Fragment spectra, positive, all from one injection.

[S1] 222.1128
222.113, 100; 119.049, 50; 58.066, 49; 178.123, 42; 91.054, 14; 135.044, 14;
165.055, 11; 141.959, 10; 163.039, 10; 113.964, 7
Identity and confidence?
Composition C12H16NO3+; not identified further. It comes off at 2.8 min.
Assigned peaks: m/z 58.066 C3H8N+ | m/z 91.054 C7H7+ | m/z 119.049 C8H7O+ | m/z 135.044 C8H7O2+ (loss of C4H9NO) | m/z 163.039 C9H7O3+ (loss of C3H9N) | m/z 165.055 C9H9O3+ (loss of C3H7N) | m/z 178.123 C11H16NO+ (loss of CO2) | m/z 222.113 precursor

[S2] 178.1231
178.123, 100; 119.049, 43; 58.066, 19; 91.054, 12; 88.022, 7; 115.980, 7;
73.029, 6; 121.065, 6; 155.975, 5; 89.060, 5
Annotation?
Composition C11H16NO+; not identified further. It comes off at 3.0 min.
Assigned peaks: m/z 58.066 C3H8N+ | m/z 91.054 C7H7+ (loss of C4H9NO) | m/z 119.049 C8H7O+ (loss of C3H9N) | m/z 121.065 C8H9O+ (loss of C3H7N) | m/z 178.123 precursor
Chance of each structure for C11H16NO [M]+: trimethyl(phenacyl)azanium, C[N+](C)(C)CC(=O)c1ccccc1 (0.26) | (2-formylphenyl)methyl-trimethylazanium, C[N+](C)(C)Cc1ccccc1C=O (0.20) | (3-formylphenyl)methyl-trimethylazanium, C[N+](C)(C)Cc1cccc(C=O)c1 (0.13) | [(E)-2-(4-hydroxyphenyl)ethenyl]-trimethylazanium, C[N+](C)(C)C=Cc1ccc(O)cc1 (0.12) | (4-formylphenyl)methyl-trimethylazanium, C[N+](C)(C)Cc1ccc(C=O)cc1 (0.05) | not listed (0.24)

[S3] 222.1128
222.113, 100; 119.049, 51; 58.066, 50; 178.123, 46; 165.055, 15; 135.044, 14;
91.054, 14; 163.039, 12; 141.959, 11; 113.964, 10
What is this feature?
Composition C12H16NO3+; not identified further. It comes off at 3.3 min.
Assigned peaks: m/z 58.066 C3H8N+ | m/z 91.054 C7H7+ | m/z 119.049 C8H7O+ | m/z 135.044 C8H7O2+ (loss of C4H9NO) | m/z 163.039 C9H7O3+ (loss of C3H9N) | m/z 165.055 C9H9O3+ (loss of C3H7N) | m/z 178.123 C11H16NO+ (loss of CO2) | m/z 222.113 precursor

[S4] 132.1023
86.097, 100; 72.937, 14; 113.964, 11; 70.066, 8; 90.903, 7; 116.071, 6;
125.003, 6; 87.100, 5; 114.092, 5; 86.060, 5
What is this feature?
Ion C6H14NO2+, likely [M+H]+ of C6H13NO2; structure open. It comes off at 0.8 min.
Assigned peaks: m/z 70.066 C4H8N+ (loss of C2H6O2) | m/z 86.060 C4H8NO+ (loss of C2H6O) | m/z 86.097 C5H12N+ (loss of CH2O2) | m/z 114.092 C6H12NO+ (loss of H2O) | m/z 116.071 C5H10NO2+ (loss of CH4)
Chance of each structure for C6H13NO2 [M+H]+: Leucine, CC(C)CC(N)C(=O)O (0.29) | Isoleucine, CCC(C)C(N)C(=O)O (0.12) | Norleucine, CCCCC(N)C(=O)O (0.05) | not listed (0.54)

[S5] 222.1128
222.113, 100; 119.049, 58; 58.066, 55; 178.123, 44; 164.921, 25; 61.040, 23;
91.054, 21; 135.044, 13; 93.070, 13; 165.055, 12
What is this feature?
Composition C12H16NO3+; not identified further. It comes off at 0.5 min.
Assigned peaks: m/z 58.066 C3H8N+ | m/z 91.054 C7H7+ | m/z 93.070 C7H9+ | m/z 119.049 C8H7O+ | m/z 135.044 C8H7O2+ (loss of C4H9NO) | m/z 165.055 C9H9O3+ (loss of C3H7N) | m/z 178.123 C11H16NO+ (loss of CO2) | m/z 222.113 precursor

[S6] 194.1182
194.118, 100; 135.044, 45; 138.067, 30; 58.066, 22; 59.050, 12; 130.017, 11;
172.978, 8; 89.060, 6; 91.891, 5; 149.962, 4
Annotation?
Composition C11H16NO2+; not identified further. It comes off at 2.2 min.
Assigned peaks: m/z 58.066 C3H8N+ | m/z 59.050 C3H7O+ | m/z 135.044 C8H7O2+ (loss of C3H9N) | m/z 194.118 precursor

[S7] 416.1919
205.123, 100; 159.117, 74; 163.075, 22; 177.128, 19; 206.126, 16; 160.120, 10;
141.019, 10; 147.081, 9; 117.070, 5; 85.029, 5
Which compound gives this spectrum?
Ion C19H30NO9+, likely [M+NH4]+ of C19H26O9; structure open. It comes off at 3.2 min.
Assigned peaks: m/z 85.029 C4H5O2+ | m/z 117.070 C9H9+ | m/z 141.019 C6H5O4+ | m/z 147.081 C10H11O+ | m/z 159.117 C12H15+ | m/z 163.075 C10H11O2+ | m/z 177.128 C12H17O+ | m/z 205.123 C13H17O2+

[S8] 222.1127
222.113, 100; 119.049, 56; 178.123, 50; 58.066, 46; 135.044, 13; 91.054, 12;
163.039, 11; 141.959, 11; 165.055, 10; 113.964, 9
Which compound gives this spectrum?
Composition C12H16NO3+; not identified further. It comes off at 1.9 min.
Assigned peaks: m/z 58.066 C3H8N+ | m/z 91.054 C7H7+ | m/z 119.049 C8H7O+ | m/z 135.044 C8H7O2+ (loss of C4H9NO) | m/z 163.039 C9H7O3+ (loss of C3H9N) | m/z 165.055 C9H9O3+ (loss of C3H7N) | m/z 178.123 C11H16NO+ (loss of CO2) | m/z 222.113 precursor

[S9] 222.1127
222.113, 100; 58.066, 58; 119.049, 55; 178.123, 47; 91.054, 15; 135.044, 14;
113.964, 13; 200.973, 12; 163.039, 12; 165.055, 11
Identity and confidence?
Composition C12H16NO3+; not identified further. It comes off at 0.2 min.
Assigned peaks: m/z 58.066 C3H8N+ | m/z 91.054 C7H7+ | m/z 119.049 C8H7O+ | m/z 135.044 C8H7O2+ (loss of C4H9NO) | m/z 163.039 C9H7O3+ (loss of C3H9N) | m/z 165.055 C9H9O3+ (loss of C3H7N) | m/z 178.123 C11H16NO+ (loss of CO2) | m/z 222.113 precursor

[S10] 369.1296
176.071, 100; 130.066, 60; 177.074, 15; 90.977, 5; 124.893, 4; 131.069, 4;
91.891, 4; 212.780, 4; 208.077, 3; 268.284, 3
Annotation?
Unknown. It comes off at 2.7 min.

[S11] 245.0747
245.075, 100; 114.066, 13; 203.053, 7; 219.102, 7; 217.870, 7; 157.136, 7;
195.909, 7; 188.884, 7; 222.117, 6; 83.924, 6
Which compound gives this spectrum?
Not annotated. It comes off at 0.8 min.

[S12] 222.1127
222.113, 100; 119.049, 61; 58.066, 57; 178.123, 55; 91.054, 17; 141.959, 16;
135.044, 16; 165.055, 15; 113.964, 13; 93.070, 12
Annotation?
Composition C12H16NO3+; not identified further. It comes off at 2.6 min.
Assigned peaks: m/z 58.066 C3H8N+ | m/z 91.054 C7H7+ | m/z 93.070 C7H9+ | m/z 119.049 C8H7O+ | m/z 135.044 C8H7O2+ (loss of C4H9NO) | m/z 165.055 C9H9O3+ (loss of C3H7N) | m/z 178.123 C11H16NO+ (loss of CO2) | m/z 222.113 precursor

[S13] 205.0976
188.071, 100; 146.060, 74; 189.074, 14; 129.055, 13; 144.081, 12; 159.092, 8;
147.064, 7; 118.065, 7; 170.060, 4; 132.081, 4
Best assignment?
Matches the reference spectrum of Tryptophan. Formula C11H12N2O2, ion [M+H]+, structure NC(Cc1c[nH]c2ccccc12)C(=O)O. The isomer O=C(O)CNCc1c[nH]c2ccccc12 fits about as well. It comes off at 1.2 min.
Assigned peaks: m/z 118.065 C8H8N+ (loss of C3H5NO2) | m/z 132.081 C9H10N+ (loss of C2H3NO2) | m/z 144.081 C10H10N+ (loss of CH3NO2) | m/z 146.060 C9H8NO+ (loss of C2H5NO) | m/z 159.092 C10H11N2+ (loss of CH2O2) | m/z 170.060 C11H8NO+ (loss of H2O + NH3) | m/z 188.071 C11H10NO2+ (loss of NH3)

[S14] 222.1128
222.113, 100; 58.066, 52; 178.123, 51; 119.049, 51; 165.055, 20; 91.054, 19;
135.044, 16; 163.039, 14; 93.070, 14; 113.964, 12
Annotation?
Composition C12H16NO3+; not identified further. It comes off at 2.1 min.
Assigned peaks: m/z 58.066 C3H8N+ | m/z 91.054 C7H7+ | m/z 93.070 C7H9+ | m/z 119.049 C8H7O+ | m/z 135.044 C8H7O2+ (loss of C4H9NO) | m/z 163.039 C9H7O3+ (loss of C3H9N) | m/z 165.055 C9H9O3+ (loss of C3H7N) | m/z 178.123 C11H16NO+ (loss of CO2) | m/z 222.113 precursor

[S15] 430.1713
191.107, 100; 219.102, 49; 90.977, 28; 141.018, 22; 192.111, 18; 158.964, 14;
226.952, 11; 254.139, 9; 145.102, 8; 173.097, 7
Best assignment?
Ion C19H28NO10+, likely [M+NH4]+ of C19H24O10; structure open. It comes off at 3.2 min.
Assigned peaks: m/z 141.018 C6H5O4+ | m/z 145.102 C11H13+ | m/z 173.097 C12H13O+ | m/z 191.107 C12H15O2+ | m/z 219.102 C13H15O3+ | m/z 254.139 C13H20NO4+
Chance of each structure for C19H24O10 [M+NH4]+: CC(Cc1ccc(C(C)C(=O)OC2OC(C(=O)O)C(O)C(O)C2O)cc1)C(=O)O (0.14) | CC(Cc1ccc(C(C)C(=O)O)cc1)C(=O)OC1OC(C(=O)O)C(O)C(O)C1O (in silico) (0.04) | not listed (0.82)

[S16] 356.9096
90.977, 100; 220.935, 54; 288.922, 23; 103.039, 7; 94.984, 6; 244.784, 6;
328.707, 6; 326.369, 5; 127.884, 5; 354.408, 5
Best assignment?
Not annotated. It comes off at 2.8 min.

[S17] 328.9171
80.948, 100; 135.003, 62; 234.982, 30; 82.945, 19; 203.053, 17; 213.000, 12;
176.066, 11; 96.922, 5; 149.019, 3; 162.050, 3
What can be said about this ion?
No annotation. It comes off at 0.3 min.

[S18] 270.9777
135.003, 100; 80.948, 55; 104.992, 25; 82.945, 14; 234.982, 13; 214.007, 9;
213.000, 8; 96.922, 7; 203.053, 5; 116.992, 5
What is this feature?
No confident match or formula. It comes off at 0.3 min.

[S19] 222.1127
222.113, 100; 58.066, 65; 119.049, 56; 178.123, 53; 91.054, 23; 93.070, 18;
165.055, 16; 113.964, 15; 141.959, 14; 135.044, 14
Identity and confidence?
Composition C12H16NO3+; not identified further. It comes off at 2.4 min.
Assigned peaks: m/z 58.066 C3H8N+ | m/z 91.054 C7H7+ | m/z 93.070 C7H9+ | m/z 119.049 C8H7O+ | m/z 135.044 C8H7O2+ (loss of C4H9NO) | m/z 165.055 C9H9O3+ (loss of C3H7N) | m/z 178.123 C11H16NO+ (loss of CO2) | m/z 222.113 precursor

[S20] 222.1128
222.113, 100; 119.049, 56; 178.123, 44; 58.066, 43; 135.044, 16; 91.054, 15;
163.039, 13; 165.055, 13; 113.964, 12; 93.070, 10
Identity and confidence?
Composition C12H16NO3+; not identified further. It comes off at 1.5 min.
Assigned peaks: m/z 58.066 C3H8N+ | m/z 91.054 C7H7+ | m/z 93.070 C7H9+ | m/z 119.049 C8H7O+ | m/z 135.044 C8H7O2+ (loss of C4H9NO) | m/z 163.039 C9H7O3+ (loss of C3H9N) | m/z 165.055 C9H9O3+ (loss of C3H7N) | m/z 178.123 C11H16NO+ (loss of CO2) | m/z 222.113 precursor

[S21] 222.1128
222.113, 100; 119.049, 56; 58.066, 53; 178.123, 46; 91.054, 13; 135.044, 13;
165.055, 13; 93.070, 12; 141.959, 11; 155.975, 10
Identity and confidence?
Composition C12H16NO3+; not identified further. It comes off at 1.7 min.
Assigned peaks: m/z 58.066 C3H8N+ | m/z 91.054 C7H7+ | m/z 93.070 C7H9+ | m/z 119.049 C8H7O+ | m/z 135.044 C8H7O2+ (loss of C4H9NO) | m/z 165.055 C9H9O3+ (loss of C3H7N) | m/z 178.123 C11H16NO+ (loss of CO2) | m/z 222.113 precursor

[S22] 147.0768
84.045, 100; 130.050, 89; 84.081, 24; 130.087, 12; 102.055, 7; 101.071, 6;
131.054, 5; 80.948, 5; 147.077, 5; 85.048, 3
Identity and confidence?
C5H10N2O3, seen as [M+H]+. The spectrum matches Glutamine, N=C(O)CCC(N)C(=O)O (MSI level 2). It comes off at 0.5 min.
Assigned peaks: m/z 84.045 C4H6NO+ (loss of CH5NO2) | m/z 101.071 C4H9N2O+ (loss of CH2O2) | m/z 102.055 C4H8NO2+ (loss of CH3NO) | m/z 130.050 C5H8NO3+ (loss of NH3) | m/z 147.077 precursor

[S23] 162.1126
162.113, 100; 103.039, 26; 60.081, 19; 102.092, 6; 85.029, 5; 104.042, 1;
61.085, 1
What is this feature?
Composition C7H16NO3+; not identified further. It comes off at 0.3 min.
Assigned peaks: m/z 60.081 C3H10N+ | m/z 85.029 C4H5O2+ (loss of C3H11NO) | m/z 102.092 C5H12NO+ (loss of C2H4O2) | m/z 103.039 C4H7O3+ (loss of C3H9N) | m/z 162.113 precursor

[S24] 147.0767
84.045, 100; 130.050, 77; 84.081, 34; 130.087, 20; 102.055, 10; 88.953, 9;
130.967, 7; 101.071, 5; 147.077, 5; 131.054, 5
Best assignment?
Best structure, with high confidence: Glutamine, NC(=O)CCC(N)C(=O)O (C5H10N2O3, [M+H]+). Class: Carboxylic acids and derivatives. It comes off at 0.7 min.
Assigned peaks: m/z 84.045 C4H6NO+ (loss of CH5NO2) | m/z 101.071 C4H9N2O+ (loss of CH2O2) | m/z 102.055 C4H8NO2+ (loss of CH3NO) | m/z 130.050 C5H8NO3+ (loss of NH3) | m/z 147.077 precursor
Chance of each structure for C5H10N2O3 [M+H]+: Glutamine, NC(=O)CCC(N)C(=O)O (0.96) | not listed (0.04)

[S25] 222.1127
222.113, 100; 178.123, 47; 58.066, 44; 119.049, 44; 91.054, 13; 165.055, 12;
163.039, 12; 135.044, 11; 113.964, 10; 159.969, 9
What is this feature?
Composition C12H16NO3+; not identified further. It comes off at 1.4 min.
Assigned peaks: m/z 58.066 C3H8N+ | m/z 91.054 C7H7+ | m/z 119.049 C8H7O+ | m/z 135.044 C8H7O2+ (loss of C4H9NO) | m/z 163.039 C9H7O3+ (loss of C3H9N) | m/z 165.055 C9H9O3+ (loss of C3H7N) | m/z 178.123 C11H16NO+ (loss of CO2) | m/z 222.113 precursor

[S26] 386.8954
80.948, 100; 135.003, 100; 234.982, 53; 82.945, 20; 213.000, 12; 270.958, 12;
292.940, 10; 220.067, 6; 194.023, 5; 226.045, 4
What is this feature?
No annotation. It comes off at 0.3 min.

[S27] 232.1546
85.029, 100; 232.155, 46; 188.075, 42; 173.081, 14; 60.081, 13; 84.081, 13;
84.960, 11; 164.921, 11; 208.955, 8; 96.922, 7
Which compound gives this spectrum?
Lipid: CAR 4:0 (C11H21NO4, [M+H]+). The spectrum gives chain length, not branching or attachment site. It comes off at 0.8 min.
Assigned peaks: m/z 60.081 C3H10N+ | m/z 84.081 C5H10N+ | m/z 85.029 C4H5O2+ | m/z 173.081 C8H13O4+ (loss of C3H9N) | m/z 232.155 precursor

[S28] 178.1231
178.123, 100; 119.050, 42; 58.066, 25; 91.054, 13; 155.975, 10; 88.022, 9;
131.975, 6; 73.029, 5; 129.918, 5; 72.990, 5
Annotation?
Composition C11H16NO+; not identified further. It comes off at 2.5 min.
Assigned peaks: m/z 58.066 C3H8N+ | m/z 91.054 C7H7+ (loss of C4H9NO) | m/z 119.050 C8H7O+ (loss of C3H9N) | m/z 178.123 precursor
Chance of each structure for C11H16NO [M]+: trimethyl(phenacyl)azanium, C[N+](C)(C)CC(=O)c1ccccc1 (0.40) | (2-formylphenyl)methyl-trimethylazanium, C[N+](C)(C)Cc1ccccc1C=O (0.14) | (3-formylphenyl)methyl-trimethylazanium, C[N+](C)(C)Cc1cccc(C=O)c1 (0.10) | (4-formylphenyl)methyl-trimethylazanium, C[N+](C)(C)Cc1ccc(C=O)cc1 (0.03) | not listed (0.33)

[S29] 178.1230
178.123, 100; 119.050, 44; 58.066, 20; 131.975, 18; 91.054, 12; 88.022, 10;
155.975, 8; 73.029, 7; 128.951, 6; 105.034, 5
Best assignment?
Composition C11H16NO+; not identified further. It comes off at 2.1 min.
Assigned peaks: m/z 58.066 C3H8N+ | m/z 91.054 C7H7+ (loss of C4H9NO) | m/z 105.034 C7H5O+ (loss of C4H11N) | m/z 119.050 C8H7O+ (loss of C3H9N) | m/z 178.123 precursor
Chance of each structure for C11H16NO [M]+: (2-formylphenyl)methyl-trimethylazanium, C[N+](C)(C)Cc1ccccc1C=O (0.30) | (3-formylphenyl)methyl-trimethylazanium, C[N+](C)(C)Cc1cccc(C=O)c1 (0.27) | trimethyl(phenacyl)azanium, C[N+](C)(C)CC(=O)c1ccccc1 (0.10) | (4-formylphenyl)methyl-trimethylazanium, C[N+](C)(C)Cc1ccc(C=O)cc1 (0.08) | not listed (0.25)

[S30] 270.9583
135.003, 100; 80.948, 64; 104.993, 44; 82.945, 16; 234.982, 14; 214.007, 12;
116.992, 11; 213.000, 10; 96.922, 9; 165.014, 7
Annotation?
No annotation. It comes off at 0.3 min.

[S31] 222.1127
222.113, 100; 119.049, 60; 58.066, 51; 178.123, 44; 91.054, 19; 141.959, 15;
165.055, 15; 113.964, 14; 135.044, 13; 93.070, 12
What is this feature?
Composition C12H16NO3+; not identified further. It comes off at 2.2 min.
Assigned peaks: m/z 58.066 C3H8N+ | m/z 91.054 C7H7+ | m/z 93.070 C7H9+ | m/z 119.049 C8H7O+ | m/z 135.044 C8H7O2+ (loss of C4H9NO) | m/z 165.055 C9H9O3+ (loss of C3H7N) | m/z 178.123 C11H16NO+ (loss of CO2) | m/z 222.113 precursor

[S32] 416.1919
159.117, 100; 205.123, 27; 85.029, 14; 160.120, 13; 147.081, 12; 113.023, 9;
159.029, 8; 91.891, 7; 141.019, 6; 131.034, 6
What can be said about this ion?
Ion C19H30NO9+, likely [M+NH4]+ of C19H26O9; structure open. It comes off at 2.9 min.
Assigned peaks: m/z 85.029 C4H5O2+ | m/z 113.023 C5H5O3+ | m/z 131.034 C5H7O4+ | m/z 141.019 C6H5O4+ | m/z 147.081 C10H11O+ | m/z 159.029 C6H7O5+ | m/z 159.117 C12H15+ | m/z 205.123 C13H17O2+

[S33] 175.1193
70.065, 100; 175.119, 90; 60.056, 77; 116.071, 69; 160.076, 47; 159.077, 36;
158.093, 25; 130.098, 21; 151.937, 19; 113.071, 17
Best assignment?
[M+H]+ of C6H14N4O2. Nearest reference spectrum Arginine, N=C(N)NCCCC(N)C(=O)O; the fit is partial, so an isomer is as likely. It comes off at 0.4 min.
Assigned peaks: m/z 70.065 C4H8N+ | m/z 113.071 C5H9N2O+ (loss of CH6N2O) | m/z 116.071 C5H10NO2+ (loss of CH5N3) | m/z 130.098 C5H12N3O+ (loss of CH3NO) | m/z 158.093 C6H12N3O2+ (loss of NH3) | m/z 175.119 precursor

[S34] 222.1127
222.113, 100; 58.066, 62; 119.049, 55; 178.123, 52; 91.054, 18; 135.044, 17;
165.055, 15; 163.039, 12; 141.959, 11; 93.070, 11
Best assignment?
Composition C12H16NO3+; not identified further. It comes off at 0.8 min.
Assigned peaks: m/z 58.066 C3H8N+ | m/z 91.054 C7H7+ | m/z 93.070 C7H9+ | m/z 119.049 C8H7O+ | m/z 135.044 C8H7O2+ (loss of C4H9NO) | m/z 163.039 C9H7O3+ (loss of C3H9N) | m/z 165.055 C9H9O3+ (loss of C3H7N) | m/z 178.123 C11H16NO+ (loss of CO2) | m/z 222.113 precursor

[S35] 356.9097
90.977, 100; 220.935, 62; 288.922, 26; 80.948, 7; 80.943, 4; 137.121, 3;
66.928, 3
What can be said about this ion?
Unassigned. It comes off at 3.3 min.

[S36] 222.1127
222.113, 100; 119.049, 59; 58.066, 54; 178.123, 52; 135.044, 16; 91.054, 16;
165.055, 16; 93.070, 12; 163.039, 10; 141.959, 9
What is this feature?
Composition C12H16NO3+; not identified further. It comes off at 2.9 min.
Assigned peaks: m/z 58.066 C3H8N+ | m/z 91.054 C7H7+ | m/z 93.070 C7H9+ | m/z 119.049 C8H7O+ | m/z 135.044 C8H7O2+ (loss of C4H9NO) | m/z 163.039 C9H7O3+ (loss of C3H9N) | m/z 165.055 C9H9O3+ (loss of C3H7N) | m/z 178.123 C11H16NO+ (loss of CO2) | m/z 222.113 precursor

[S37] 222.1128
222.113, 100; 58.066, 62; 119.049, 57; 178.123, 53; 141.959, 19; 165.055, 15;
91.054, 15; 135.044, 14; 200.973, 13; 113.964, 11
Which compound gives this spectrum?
Composition C12H16NO3+; not identified further. It comes off at 1.2 min.
Assigned peaks: m/z 58.066 C3H8N+ | m/z 91.054 C7H7+ | m/z 119.049 C8H7O+ | m/z 135.044 C8H7O2+ (loss of C4H9NO) | m/z 165.055 C9H9O3+ (loss of C3H7N) | m/z 178.123 C11H16NO+ (loss of CO2) | m/z 222.113 precursor

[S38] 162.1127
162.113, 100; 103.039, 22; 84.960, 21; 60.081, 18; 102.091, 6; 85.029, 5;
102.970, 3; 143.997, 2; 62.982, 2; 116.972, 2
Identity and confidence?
Composition C7H16NO3+; not identified further. It comes off at 0.6 min.
Assigned peaks: m/z 60.081 C3H10N+ | m/z 85.029 C4H5O2+ (loss of C3H11NO) | m/z 102.091 C5H12NO+ (loss of C2H4O2) | m/z 103.039 C4H7O3+ (loss of C3H9N) | m/z 162.113 precursor

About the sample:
Sample origin: Homo sapiens
Instrument: Q Exactive
Material: serum
Dataset: U19 T1000 Serum Untargeted Metabolomics
MassIVE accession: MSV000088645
